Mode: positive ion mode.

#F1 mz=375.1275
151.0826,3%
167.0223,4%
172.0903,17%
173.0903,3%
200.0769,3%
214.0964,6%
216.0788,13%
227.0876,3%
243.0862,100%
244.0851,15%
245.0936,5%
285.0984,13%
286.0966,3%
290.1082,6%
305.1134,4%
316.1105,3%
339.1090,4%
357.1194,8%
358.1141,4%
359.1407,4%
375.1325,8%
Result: C17H19N4O6+; most likely C17H18N4O6 as [M+H]+. No structure assigned. Class: Pteridines and derivatives. Elutes at 2.9 min.
Peaks:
- m/z 214.0964 C12H12N3O+
- m/z 216.0788 C13H12O3+•
- m/z 244.0851 C13H12N2O3+•
- m/z 285.0984 C14H13N4O3+
- m/z 305.1134 C15H17N2O5+
- m/z 339.1090 C17H15N4O4+
- m/z 357.1194 C17H17N4O5+
- m/z 375.1325 C17H19N4O6+ precursor
Ranked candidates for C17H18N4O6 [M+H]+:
- Cc1cc2nc3c(=O)[nH]c(=O)nc-3n(CC(O)C(O)C(=O)CO)c2cc1C (0.27)
- Cc1cc2nc3c(=O)[nH]c(=O)nc-3n(CC3OC(O)C(O)C3O)c2cc1C (0.06)
- not listed (0.67)

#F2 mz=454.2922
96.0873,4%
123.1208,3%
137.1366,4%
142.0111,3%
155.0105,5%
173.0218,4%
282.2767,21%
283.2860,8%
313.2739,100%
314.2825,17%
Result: Level 3: LPE 16:0 | C21H44NO7P | [M+H]+. Elutes at 5.8 min.
Peaks:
- m/z 155.0105 C3H8O5P+
- m/z 313.2739 C19H37O3+

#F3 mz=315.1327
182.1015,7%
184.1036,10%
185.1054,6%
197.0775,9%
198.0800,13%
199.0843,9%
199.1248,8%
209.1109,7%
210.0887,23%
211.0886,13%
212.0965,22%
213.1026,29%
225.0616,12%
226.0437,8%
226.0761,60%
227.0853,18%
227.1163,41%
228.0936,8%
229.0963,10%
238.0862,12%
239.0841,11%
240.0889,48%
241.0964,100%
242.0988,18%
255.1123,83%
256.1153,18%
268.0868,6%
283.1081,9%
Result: C17H19N2O4+; most likely C17H18N2O4 as [M+H]+. No structure assigned. Elutes at 4.1 min.
Peaks:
- m/z 198.0800 C12H10N2O+•
- m/z 210.0887 C11H14O4+•
- m/z 213.1026 C13H13N2O+
- m/z 229.0963 C13H13N2O2+
- m/z 238.0862 C15H12NO2+
- m/z 240.0889 C14H12N2O2+•
- m/z 241.0964 C14H13N2O2+
- m/z 255.1123 C15H15N2O2+
- m/z 283.1081 C16H15N2O3+

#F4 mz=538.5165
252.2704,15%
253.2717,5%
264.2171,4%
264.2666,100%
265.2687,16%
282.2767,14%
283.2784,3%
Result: Level 3: Cer 18:1;O2/16:0 | C34H67NO3 | [M+H]+. Elutes at 9.3 min.

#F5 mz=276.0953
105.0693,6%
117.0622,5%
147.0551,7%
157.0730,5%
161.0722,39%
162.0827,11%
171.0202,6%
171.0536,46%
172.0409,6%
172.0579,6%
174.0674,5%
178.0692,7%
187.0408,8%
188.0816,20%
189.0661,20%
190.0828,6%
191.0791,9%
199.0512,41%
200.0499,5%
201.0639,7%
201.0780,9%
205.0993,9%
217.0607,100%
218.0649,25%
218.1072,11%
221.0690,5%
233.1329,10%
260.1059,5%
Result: C13H14N3O4+; most likely C13H13N3O4 as [M+H]+. No structure assigned. Class: Carboxylic acids and derivatives. Elutes at 1.6 min.
Peaks:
- m/z 105.0693 C8H9+
- m/z 147.0551 C8H7N2O+
- m/z 171.0536 C7H9NO4+•
- m/z 188.0816 C10H10N3O+
- m/z 189.0661 C10H9N2O2+
- m/z 199.0512 C11H7N2O2+
- m/z 217.0607 C11H9N2O3+
Ranked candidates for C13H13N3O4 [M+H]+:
- CC(=O)NC(Cc1nc2ccccc2[nH]c1=O)C(=O)O (in silico) (0.07)
- CC(=O)NC(Cc1c[nH]c2c1C=CC(=N)C2=O)C(=O)O (in silico) (0.03)
- not listed (0.90)

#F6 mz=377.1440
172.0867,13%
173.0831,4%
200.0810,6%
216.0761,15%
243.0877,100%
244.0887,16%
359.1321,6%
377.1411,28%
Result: C17H20N4O6, seen as [M+H]+; assigned to Riboflavin, Cc1cc2nc3c(=O)[nH]c(=O)nc-3n(CC(O)C(O)C(O)CO)c2cc1C. Class: Pteridines and derivatives. Elutes at 2.7 min.
Peaks:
- m/z 172.0867 C10H10N3+
- m/z 200.0810 C11H10N3O+
- m/z 216.0761 C11H10N3O2+
Ranked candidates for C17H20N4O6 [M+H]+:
- Riboflavin, Cc1cc2nc3c(=O)[nH]c(=O)nc-3n(CC(O)C(O)C(O)CO)c2cc1C (0.93)
- not listed (0.07)

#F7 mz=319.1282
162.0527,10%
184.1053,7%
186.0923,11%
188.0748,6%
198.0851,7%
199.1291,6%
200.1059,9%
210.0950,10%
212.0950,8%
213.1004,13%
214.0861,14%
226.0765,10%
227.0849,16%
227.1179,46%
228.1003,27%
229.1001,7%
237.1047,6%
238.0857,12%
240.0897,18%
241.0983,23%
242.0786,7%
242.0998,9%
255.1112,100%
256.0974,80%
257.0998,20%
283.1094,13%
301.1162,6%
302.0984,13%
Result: C16H19N2O5+; most likely C16H18N2O5 as [M+H]+. No structure assigned. Elutes at 3.5 min.
Peaks:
- m/z 186.0923 C12H12NO+
- m/z 200.1059 C13H14NO+
- m/z 213.1004 C10H15NO4+•
- m/z 214.0861 C13H12NO2+
- m/z 227.1179 C14H15N2O+
- m/z 228.1003 C11H16O5+•
- m/z 238.0857 C15H12NO2+
- m/z 240.0897 C14H12N2O2+•
- m/z 241.0983 C14H13N2O2+
- m/z 255.1112 C12H17NO5+•
- m/z 256.0974 C15H14NO3+
- m/z 283.1094 C16H15N2O3+

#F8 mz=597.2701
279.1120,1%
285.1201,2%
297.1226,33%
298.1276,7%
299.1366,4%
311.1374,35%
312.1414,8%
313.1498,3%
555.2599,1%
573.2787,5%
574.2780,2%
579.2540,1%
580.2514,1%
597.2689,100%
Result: C34H37N4O6+; most likely C34H36N4O6 as [M+H]+. No structure assigned. Class: Tetrapyrroles and derivatives. Elutes at 5.4 min.
Peaks:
- m/z 285.1201 C11H17N4O5+
- m/z 297.1226 C17H17N2O3+
- m/z 311.1374 C18H19N2O3+
- m/z 313.1498 C13H21N4O5+
- m/z 597.2689 C34H37N4O6+ precursor
Ranked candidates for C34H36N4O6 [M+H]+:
- C=CC1=C(C)C(C=c2[nH]c(=Cc3[nH]c(C=C4NC(=O)C(C)=C4C=C)c(C)c3CCC(=O)O)c(CCC(=O)OC)c2C)=NC1=O (in silico) (0.05)
- C=CC1=C(C)C(C=c2[nH]c(=Cc3[nH]c(C=C4NC(=O)C(C)=C4C=C)c(C)c3CCC(=O)OC)c(CCC(=O)O)c2C)=NC1=O (in silico) (0.05)
- not listed (0.90)

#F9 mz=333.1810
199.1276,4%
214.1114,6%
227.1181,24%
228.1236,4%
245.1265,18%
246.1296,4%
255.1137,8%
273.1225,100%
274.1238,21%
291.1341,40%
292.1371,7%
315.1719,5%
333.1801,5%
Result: C18H25N2O4+; most likely C18H24N2O4 as [M+H]+. No structure assigned. Elutes at 3.3 min.
Peaks:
- m/z 227.1181 C14H15N2O+
- m/z 255.1137 C15H15N2O2+
- m/z 273.1225 C15H17N2O3+
- m/z 291.1341 C15H19N2O4+
- m/z 315.1719 C18H23N2O3+
- m/z 333.1801 C18H25N2O4+ precursor

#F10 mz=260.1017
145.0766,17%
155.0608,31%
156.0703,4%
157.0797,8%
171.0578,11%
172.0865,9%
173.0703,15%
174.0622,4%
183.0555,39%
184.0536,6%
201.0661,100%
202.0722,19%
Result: C13H14N3O3+; most likely C13H13N3O3 as [M+H]+. No structure assigned. Class: Carboxylic acids and derivatives. Elutes at 2.3 min.
Peaks:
- m/z 145.0766 C9H9N2+
- m/z 155.0608 C10H7N2+
- m/z 172.0865 C10H10N3+
- m/z 173.0703 C10H9N2O+
- m/z 183.0555 C11H7N2O+
- m/z 201.0661 C11H9N2O2+
Ranked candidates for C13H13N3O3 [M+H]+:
- 2-acetamido-3-quinoxalin-2-ylpropanoic acid, CC(=O)NC(Cc1cnc2ccccc2n1)C(=O)O (0.09)
- CC(=O)NC(Cc1ncnc2ccccc12)C(=O)O (in silico) (0.04)
- not listed (0.87)

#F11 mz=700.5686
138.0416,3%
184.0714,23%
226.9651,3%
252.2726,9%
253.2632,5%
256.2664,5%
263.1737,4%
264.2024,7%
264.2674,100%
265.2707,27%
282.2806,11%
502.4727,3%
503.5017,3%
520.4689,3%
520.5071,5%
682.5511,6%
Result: Head-group and chain ions give hexosylceramide: HexCer 18:1;O2/16:0, C40H77NO8, [M+H]+. Double-bond positions are not determined. Elutes at 8.6 min.
Peaks:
- m/z 264.2674 C18H34N+
- m/z 282.2806 C18H36NO+
- m/z 520.5071 C34H66NO2+

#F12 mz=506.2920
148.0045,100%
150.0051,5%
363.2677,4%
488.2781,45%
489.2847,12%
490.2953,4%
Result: C26H45NNaO5S+; most likely C26H45NO5S as [M+Na]+. No structure assigned. Class: Steroids and steroid derivatives. Elutes at 5.3 min.
Peaks:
- m/z 148.0045 C2H7NNaO3S+
- m/z 488.2781 C26H43NNaO4S+
Ranked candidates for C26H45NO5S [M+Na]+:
- CC(CCC(=O)NCCS(=O)(=O)O)C1CCC2C3C(O)CC4CCCCC4(C)C3CCC12C (0.08)
- CC(CCC(=O)NCCS(=O)(=O)O)C1CCC2C3CCC4CC(O)CCC4(C)C3CC(C)C12 (0.04)
- not listed (0.88)

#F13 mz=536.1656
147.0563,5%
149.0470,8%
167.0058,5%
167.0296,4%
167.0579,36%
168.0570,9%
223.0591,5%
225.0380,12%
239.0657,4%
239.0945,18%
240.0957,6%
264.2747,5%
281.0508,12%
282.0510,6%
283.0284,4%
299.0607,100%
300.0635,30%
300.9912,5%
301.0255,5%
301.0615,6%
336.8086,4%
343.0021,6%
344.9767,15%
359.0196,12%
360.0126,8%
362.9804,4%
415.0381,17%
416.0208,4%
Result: Unassigned. Elutes at 9.3 min.

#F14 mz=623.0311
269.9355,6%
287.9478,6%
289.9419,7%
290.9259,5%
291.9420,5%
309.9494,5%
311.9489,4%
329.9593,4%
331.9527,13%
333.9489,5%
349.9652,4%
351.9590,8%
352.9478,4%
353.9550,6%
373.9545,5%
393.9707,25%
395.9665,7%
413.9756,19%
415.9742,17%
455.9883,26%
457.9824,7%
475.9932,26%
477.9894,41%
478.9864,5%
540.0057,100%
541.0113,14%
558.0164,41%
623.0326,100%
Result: No confident match or formula. Elutes at 2.7 min.

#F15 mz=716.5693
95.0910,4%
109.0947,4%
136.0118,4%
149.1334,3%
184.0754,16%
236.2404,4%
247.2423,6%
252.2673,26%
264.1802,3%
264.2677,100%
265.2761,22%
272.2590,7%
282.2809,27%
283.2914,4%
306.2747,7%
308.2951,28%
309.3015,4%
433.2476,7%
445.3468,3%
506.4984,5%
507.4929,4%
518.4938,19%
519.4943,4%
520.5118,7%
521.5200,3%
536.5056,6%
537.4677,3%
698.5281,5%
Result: Level 3: C40H77NO9 | [M+H]+ | HexCer 34:1;O3 or isomer. Only the total of carbons and double bonds is known. Class: hexosylceramide. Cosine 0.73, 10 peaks. Elutes at 8.5 min.
Peaks:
- m/z 184.0754 C12H10NO+
- m/z 252.2673 C17H34N+
- m/z 264.2677 C18H34N+
- m/z 272.2590 C16H34NO2+
- m/z 282.2809 C18H36NO+
- m/z 520.5118 C34H66NO2+
- m/z 536.5056 C34H66NO3+

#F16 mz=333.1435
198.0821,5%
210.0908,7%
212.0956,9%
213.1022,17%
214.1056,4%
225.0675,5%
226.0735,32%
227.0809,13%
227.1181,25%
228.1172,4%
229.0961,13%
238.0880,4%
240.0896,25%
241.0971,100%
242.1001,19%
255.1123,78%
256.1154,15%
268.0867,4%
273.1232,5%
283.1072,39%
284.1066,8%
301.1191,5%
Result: C17H21N2O5+; most likely C17H20N2O5 as [M+H]+. No structure assigned. Elutes at 3.7 min.
Peaks:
- m/z 210.0908 C14H12NO+
- m/z 213.1022 C13H13N2O+
- m/z 226.0735 C13H10N2O2+•
- m/z 227.0809 C13H11N2O2+
- m/z 227.1181 C14H15N2O+
- m/z 229.0961 C13H13N2O2+
- m/z 240.0896 C14H12N2O2+•
- m/z 241.0971 C14H13N2O2+
- m/z 255.1123 C15H15N2O2+
- m/z 273.1232 C15H17N2O3+
- m/z 283.1072 C16H15N2O3+
- m/z 301.1191 C16H17N2O4+

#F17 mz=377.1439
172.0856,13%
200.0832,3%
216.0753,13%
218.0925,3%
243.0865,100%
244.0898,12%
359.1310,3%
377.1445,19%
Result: [M+H]+ of C17H20N4O6. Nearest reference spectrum Riboflavin, Cc1cc2nc3c(=O)[nH]c(=O)nc-3n(CC(O)C(O)C(O)CO)c2cc1C; the fit is partial, so an isomer is as likely. Belongs to Organoheterocyclic compounds / Pteridines and derivatives. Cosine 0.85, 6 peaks. Elutes at 2.8 min.
Peaks:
- m/z 216.0753 C8H12N2O5+•
- m/z 218.0925 C11H12N3O2+
- m/z 377.1445 C17H21N4O6+ precursor

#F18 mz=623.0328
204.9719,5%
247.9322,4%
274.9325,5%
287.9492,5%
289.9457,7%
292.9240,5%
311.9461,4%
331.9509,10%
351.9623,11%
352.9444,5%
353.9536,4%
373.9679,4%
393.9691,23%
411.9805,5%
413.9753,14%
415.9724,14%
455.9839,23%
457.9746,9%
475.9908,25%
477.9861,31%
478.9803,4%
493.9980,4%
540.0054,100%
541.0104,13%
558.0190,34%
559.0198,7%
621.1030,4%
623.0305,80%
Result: No confident match or formula. Elutes at 8.1 min.

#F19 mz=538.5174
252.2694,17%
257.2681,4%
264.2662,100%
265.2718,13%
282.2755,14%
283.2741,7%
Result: C34H67NO3, seen as [M+H]+: Cer 18:1;O2/16:0. Class: ceramide. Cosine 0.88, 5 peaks. Elutes at 9.4 min.
Peaks:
- m/z 252.2694 C17H34N+

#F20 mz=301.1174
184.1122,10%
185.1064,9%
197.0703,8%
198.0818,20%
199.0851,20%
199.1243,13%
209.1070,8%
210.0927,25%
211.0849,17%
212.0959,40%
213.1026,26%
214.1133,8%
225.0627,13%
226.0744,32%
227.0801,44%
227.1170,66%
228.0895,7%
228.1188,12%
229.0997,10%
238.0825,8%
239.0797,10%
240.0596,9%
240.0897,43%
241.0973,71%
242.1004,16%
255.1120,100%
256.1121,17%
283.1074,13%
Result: Composition C16H17N2O4+; not identified further. Elutes at 3.7 min.
Peaks:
- m/z 184.1122 C13H14N+
- m/z 185.1064 C12H13N2+
- m/z 197.0703 C12H9N2O+
- m/z 199.0851 C9H13NO4+•
- m/z 199.1243 C13H15N2+
- m/z 209.1070 C14H13N2+
- m/z 210.0927 C14H12NO+
- m/z 211.0849 C10H13NO4+•
- m/z 212.0959 C13H12N2O+•
- m/z 213.1026 C13H13N2O+
- m/z 226.0744 C13H10N2O2+•
- m/z 227.1170 C14H15N2O+
- m/z 240.0897 C14H12N2O2+•
- m/z 241.0973 C14H13N2O2+
- m/z 255.1120 C15H15N2O2+
- m/z 283.1074 C16H15N2O3+

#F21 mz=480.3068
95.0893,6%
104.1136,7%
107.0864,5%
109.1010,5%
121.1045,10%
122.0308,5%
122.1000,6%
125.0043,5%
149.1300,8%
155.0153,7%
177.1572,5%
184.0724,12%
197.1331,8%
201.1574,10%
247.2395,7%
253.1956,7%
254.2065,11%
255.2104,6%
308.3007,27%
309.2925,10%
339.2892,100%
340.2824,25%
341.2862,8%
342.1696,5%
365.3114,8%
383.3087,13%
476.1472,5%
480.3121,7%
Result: Composition C23H47NO7P+; not identified further. Class: Glycerophospholipids. Elutes at 6.0 min.
Peaks:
- m/z 107.0864 C8H11+
- m/z 109.1010 C8H13+
- m/z 184.0724 C5H15NO4P+
- m/z 197.1331 C15H17+
- m/z 253.1956 C19H25+
- m/z 255.2104 C19H27+
- m/z 339.2892 C21H39O3+
- m/z 342.1696 C13H29NO7P+
- m/z 480.3121 C23H47NO7P+ precursor

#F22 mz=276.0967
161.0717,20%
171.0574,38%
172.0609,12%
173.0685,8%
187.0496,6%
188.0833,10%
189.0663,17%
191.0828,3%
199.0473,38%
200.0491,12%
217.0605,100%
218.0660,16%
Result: C13H14N3O4+; most likely C13H13N3O4 as [M+H]+. No structure assigned. Class: Carboxylic acids and derivatives. Elutes at 1.8 min.
Peaks:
- m/z 161.0717 C9H9N2O+
- m/z 187.0496 C10H7N2O2+
- m/z 189.0663 C10H9N2O2+
- m/z 217.0605 C11H9N2O3+
Ranked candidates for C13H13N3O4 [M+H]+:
- CC(=O)NC(Cc1nc2ccccc2[nH]c1=O)C(=O)O (in silico) (0.07)
- CC(=O)NC(Cc1c[nH]c2c1C=CC(=N)C2=O)C(=O)O (in silico) (0.03)
- not listed (0.90)

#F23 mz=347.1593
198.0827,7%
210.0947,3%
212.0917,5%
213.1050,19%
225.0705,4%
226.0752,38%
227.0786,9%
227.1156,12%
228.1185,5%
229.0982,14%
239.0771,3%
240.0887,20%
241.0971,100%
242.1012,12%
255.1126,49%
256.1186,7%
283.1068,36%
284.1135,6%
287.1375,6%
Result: C18H23N2O5+; most likely C18H22N2O5 as [M+H]+. No structure assigned. Elutes at 4.2 min.
Peaks:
- m/z 212.0917 C10H14NO4+
- m/z 226.0752 C13H10N2O2+•
- m/z 227.1156 C11H17NO4+•
- m/z 229.0982 C13H13N2O2+
- m/z 240.0887 C14H12N2O2+•
- m/z 241.0971 C14H13N2O2+
- m/z 255.1126 C15H15N2O2+
- m/z 283.1068 C16H15N2O3+
- m/z 287.1375 C16H19N2O3+

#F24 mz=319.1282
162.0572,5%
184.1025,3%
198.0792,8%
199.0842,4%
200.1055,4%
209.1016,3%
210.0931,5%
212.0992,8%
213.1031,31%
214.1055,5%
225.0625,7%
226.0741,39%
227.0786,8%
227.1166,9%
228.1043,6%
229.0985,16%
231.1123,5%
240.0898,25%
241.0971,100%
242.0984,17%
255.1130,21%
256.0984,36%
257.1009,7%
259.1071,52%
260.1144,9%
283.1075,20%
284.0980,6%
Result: C16H19N2O5+; most likely C16H18N2O5 as [M+H]+. No structure assigned. Elutes at 3.3 min.
Peaks:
- m/z 213.1031 C13H13N2O+
- m/z 226.0741 C13H10N2O2+•
- m/z 227.1166 C14H15N2O+
- m/z 229.0985 C13H13N2O2+
- m/z 231.1123 C13H15N2O2+
- m/z 240.0898 C14H12N2O2+•
- m/z 241.0971 C14H13N2O2+
- m/z 255.1130 C15H15N2O2+
- m/z 256.0984 C15H14NO3+
- m/z 259.1071 C14H15N2O3+
- m/z 283.1075 C16H15N2O3+
Ranked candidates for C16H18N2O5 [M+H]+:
- C=CC1=C(C)C(O)(C=C2NC(=O)C(CCC(=O)O)=C2C)NC1=O (0.09)
- C=CC1=C(C)C(=O)NC1(O)C=C1NC(=O)C(CCC(=O)O)=C1C (0.08)
- C=CC1=C(C)C(=O)NC1=CC1(O)NC(=O)C(CCC(=O)O)=C1C (0.05)
- not listed (0.78)

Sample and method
Source given for the study: animalia
Instrument: maXis
Preparation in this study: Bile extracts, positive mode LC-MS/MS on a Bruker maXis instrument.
Method: positive mode LC-MS/MS, maXis
Material: bile
Dataset: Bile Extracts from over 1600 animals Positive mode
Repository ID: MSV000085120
